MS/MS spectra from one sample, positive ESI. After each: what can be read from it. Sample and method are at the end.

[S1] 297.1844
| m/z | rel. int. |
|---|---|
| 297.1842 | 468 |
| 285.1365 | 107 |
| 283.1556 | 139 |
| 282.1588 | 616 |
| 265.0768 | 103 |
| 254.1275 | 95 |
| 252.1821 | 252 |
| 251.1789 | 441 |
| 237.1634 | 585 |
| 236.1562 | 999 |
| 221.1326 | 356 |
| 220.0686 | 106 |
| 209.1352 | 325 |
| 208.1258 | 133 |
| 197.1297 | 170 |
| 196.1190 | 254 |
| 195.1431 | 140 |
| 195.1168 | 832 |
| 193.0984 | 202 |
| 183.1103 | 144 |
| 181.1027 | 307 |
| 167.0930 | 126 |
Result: Composition C20H25O2+; not identified further. Another ion of the same compound would help confirm this. Estimated probability 0.93. Observed at 4.8 min.
Peak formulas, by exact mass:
- 195.1168 = C15H15+
- 221.1326 = C17H17+ (C3H8O2 lost)
- 236.1562 = C18H20+•
- 237.1634 = C18H21+ (C2H4O2 lost)
- 251.1789 = C19H23+ (CH2O2 lost)
- 297.1842 = C20H25O2+ precursor

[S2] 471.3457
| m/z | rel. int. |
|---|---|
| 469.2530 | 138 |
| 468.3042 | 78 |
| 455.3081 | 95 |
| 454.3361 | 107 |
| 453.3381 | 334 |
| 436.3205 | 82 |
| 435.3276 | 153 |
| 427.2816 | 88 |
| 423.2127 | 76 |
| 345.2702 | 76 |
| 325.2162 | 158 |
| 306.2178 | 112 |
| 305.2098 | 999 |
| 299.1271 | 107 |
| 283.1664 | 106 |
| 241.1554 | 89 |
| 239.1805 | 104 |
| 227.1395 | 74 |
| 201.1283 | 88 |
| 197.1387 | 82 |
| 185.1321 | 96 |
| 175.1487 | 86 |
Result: Composition C30H47O4+; not identified further. Estimated probability 0.99. Observed at 4.9 min.
Peak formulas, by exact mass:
- 175.1487 = C13H19+
- 185.1321 = C14H17+
- 305.2098 = C19H29O3+
- 306.2178 = C19H30O3+•
- 325.2162 = C22H29O2+
- 453.3381 = C30H45O3+ (H2O lost)

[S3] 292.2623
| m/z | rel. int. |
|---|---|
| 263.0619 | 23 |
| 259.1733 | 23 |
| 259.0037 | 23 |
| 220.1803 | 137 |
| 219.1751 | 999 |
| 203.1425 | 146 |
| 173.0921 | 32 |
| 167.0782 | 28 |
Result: Composition C19H34NO+; not identified further. Likely class: Benzene and substituted derivatives. Estimated probability 1.00. Observed at 4.9 min.
Peak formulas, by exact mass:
- 219.1751 = C15H23O+ (C4H11N lost)

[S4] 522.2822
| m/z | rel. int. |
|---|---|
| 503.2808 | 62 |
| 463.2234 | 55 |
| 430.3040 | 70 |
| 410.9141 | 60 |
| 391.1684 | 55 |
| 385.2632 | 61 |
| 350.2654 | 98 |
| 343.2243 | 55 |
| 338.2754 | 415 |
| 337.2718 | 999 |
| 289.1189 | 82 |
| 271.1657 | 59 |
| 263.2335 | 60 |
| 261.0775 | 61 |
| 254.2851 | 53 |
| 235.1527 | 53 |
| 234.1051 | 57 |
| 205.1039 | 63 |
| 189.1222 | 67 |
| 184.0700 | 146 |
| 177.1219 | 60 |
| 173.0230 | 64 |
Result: Composition C24H45NO9P+; not identified further. Likely class: Glycerophospholipids. Estimated probability 0.94. Observed at 6.1 min.
Peak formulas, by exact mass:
- 235.1527 = C11H23O5+
- 254.2851 = C17H36N+
- 271.1657 = C11H28O5P+
- 289.1189 = C13H22O5P+
- 337.2718 = C21H37O3+
- 343.2243 = C15H36O6P+
- 391.1684 = C21H28O5P+

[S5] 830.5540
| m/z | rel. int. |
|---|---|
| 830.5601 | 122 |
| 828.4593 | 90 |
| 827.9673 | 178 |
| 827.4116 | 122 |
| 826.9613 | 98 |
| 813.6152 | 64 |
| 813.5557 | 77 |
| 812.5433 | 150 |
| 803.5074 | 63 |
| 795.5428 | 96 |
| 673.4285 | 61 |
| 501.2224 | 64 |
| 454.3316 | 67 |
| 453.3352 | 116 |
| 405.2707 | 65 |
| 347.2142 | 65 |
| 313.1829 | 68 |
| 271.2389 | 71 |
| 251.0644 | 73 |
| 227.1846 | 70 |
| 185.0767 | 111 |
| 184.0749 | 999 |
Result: Composition C44H81NO11P+; not identified further. Estimated probability 0.93. Observed at 7.0 min.
Peak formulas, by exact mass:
- 184.0749 = C12H10NO+
- 454.3316 = C29H44NO3+
- 501.2224 = C24H38O9P+
- 812.5433 = C44H79NO10P+ (H2O lost)
- 830.5601 = C44H81NO11P+ precursor

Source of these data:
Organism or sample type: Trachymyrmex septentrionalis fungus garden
MS platform: maXis
Sample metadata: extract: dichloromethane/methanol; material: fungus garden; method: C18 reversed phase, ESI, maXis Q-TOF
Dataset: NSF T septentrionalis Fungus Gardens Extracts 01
